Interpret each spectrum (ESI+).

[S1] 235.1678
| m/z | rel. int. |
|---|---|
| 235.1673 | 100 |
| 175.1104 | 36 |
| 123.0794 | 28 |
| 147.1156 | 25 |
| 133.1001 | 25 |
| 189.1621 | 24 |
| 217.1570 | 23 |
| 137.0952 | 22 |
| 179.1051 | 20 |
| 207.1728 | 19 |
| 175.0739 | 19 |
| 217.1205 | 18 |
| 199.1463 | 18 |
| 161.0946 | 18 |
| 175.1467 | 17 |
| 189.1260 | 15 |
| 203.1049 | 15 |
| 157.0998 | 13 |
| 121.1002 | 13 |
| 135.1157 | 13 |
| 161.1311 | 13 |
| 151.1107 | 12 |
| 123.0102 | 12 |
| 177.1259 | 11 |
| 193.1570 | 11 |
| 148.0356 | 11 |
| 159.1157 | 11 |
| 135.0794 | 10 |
Composition C15H23O2+; not identified further. Estimated probability 1.00. It comes off at 471 s.
Fragment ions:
- 121.1002: C9H13+
- 123.0794: C8H11O+
- 133.1001: C10H13+
- 135.0794: C9H11O+
- 135.1157: C10H15+
- 137.0952: C9H13O+ loss of C6H10O
- 147.1156: C11H15+ loss of C4H8O2
- 151.1107: C10H15O+ loss of C5H8O
- 157.0998: C12H13+ loss of C3H10O2
- 159.1157: C12H15+ loss of C3H8O2
- 161.0946: C11H13O+ loss of C4H10O
- 161.1311: C12H17+ loss of C3H6O2
- 175.1104: C12H15O+ loss of C3H8O
- 175.1467: C13H19+ loss of C2H4O2
- 177.1259: C12H17O+ loss of C3H6O
- 179.1051: C11H15O2+ loss of C4H8
- 189.1260: C13H17O+ loss of C2H6O
- 189.1621: C14H21+ loss of CH2O2
- 193.1570: C13H21O+ loss of C2H2O
- 199.1463: C15H19+ loss of 2 H2O
- 207.1728: C14H23O+ loss of CO
- 217.1570: C15H21O+ loss of H2O
- 235.1673: precursor

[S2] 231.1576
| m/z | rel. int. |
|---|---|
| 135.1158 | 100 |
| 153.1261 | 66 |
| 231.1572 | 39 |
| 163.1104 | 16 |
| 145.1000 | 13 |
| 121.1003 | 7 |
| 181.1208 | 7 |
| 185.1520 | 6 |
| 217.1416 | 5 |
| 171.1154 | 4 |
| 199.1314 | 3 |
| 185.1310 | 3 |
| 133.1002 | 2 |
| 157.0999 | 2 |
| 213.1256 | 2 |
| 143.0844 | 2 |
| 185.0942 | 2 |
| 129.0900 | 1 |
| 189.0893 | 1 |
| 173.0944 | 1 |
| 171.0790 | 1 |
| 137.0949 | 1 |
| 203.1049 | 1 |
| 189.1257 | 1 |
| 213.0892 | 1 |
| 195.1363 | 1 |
C12H23O4+; most likely C12H22O4 as [M+H]+. No structure assigned. Estimated probability 0.99. It comes off at 473 s.
Ranked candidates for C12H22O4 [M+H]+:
- 11-methoxy-11-oxoundecanoic acid, COC(=O)CCCCCCCCCC(=O)O: 10%
- Dodecanedioic acid, O=C(O)CCCCCCCCCCC(=O)O: 10%
- other: 80%
Fragment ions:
- 121.1003: C9H13+
- 135.1158: C10H15+ loss of C2H8O4
- 145.1000: C11H13+ loss of CH10O4
- 153.1261: C10H17O+ loss of C2H6O3
- 163.1104: C11H15O+ loss of CH8O3
- 181.1208: C11H17O2+ loss of CH6O2
- 185.1520: C11H21O2+ loss of CH2O2
- 217.1416: C11H21O4+ loss of CH2
- 231.1572: precursor

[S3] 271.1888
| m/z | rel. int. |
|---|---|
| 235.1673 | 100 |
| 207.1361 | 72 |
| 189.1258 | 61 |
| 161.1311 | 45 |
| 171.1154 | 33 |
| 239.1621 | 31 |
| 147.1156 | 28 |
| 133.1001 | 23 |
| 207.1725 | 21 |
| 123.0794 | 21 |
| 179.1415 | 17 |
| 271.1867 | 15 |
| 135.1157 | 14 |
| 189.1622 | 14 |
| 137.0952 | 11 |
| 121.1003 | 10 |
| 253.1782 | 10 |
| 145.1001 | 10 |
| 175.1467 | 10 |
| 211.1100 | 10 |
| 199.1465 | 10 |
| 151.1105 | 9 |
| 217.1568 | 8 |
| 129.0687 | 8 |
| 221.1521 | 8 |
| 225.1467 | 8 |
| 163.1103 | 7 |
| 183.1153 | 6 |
C15H27O4+; most likely C15H26O4 as [M+H]+. No structure assigned. Estimated probability 0.86. It comes off at 471 s.
Fragment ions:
- 121.1003: C9H13+
- 123.0794: C8H11O+
- 129.0687: C10H9+
- 133.1001: C10H13+
- 135.1157: C10H15+
- 137.0952: C9H13O+
- 145.1001: C11H13+
- 147.1156: C11H15+
- 151.1105: C10H15O+
- 161.1311: C12H17+
- 171.1154: C13H15+
- 175.1467: C13H19+ loss of C2H8O4
- 179.1415: C12H19O+ loss of C3H8O3
- 183.1153: C14H15+ loss of CH12O4
- 189.1258: C13H17O+ loss of C2H10O3
- 189.1622: C14H21+ loss of CH6O4
- 199.1465: C15H19+ loss of H8O4
- 207.1361: C13H19O2+ loss of C2H8O2
- 207.1725: C14H23O+ loss of CH2O2 + H2O
- 217.1568: C15H21O+ loss of 3 H2O
- 221.1521: C14H21O2+ loss of CH6O2
- 225.1467: C13H21O3+ loss of C2H6O
- 235.1673: C15H23O2+ loss of 2 H2O
- 239.1621: C14H23O3+ loss of CH4O
- 253.1782: C15H25O3+ loss of H2O
- 271.1867: precursor

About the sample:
Listed for the study as a whole: Synechococcus, environmental samples
MS platform: Orbitrap Fusion
Preparation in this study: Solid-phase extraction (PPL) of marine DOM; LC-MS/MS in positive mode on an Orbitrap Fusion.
Sample: material: marine DOM (PPL extract); method: positive mode MS2, Orbitrap Fusion
Project: DOM Interlab-LCMS 2021 - lab20
Tags: DOM, Inter-Lab study
Repository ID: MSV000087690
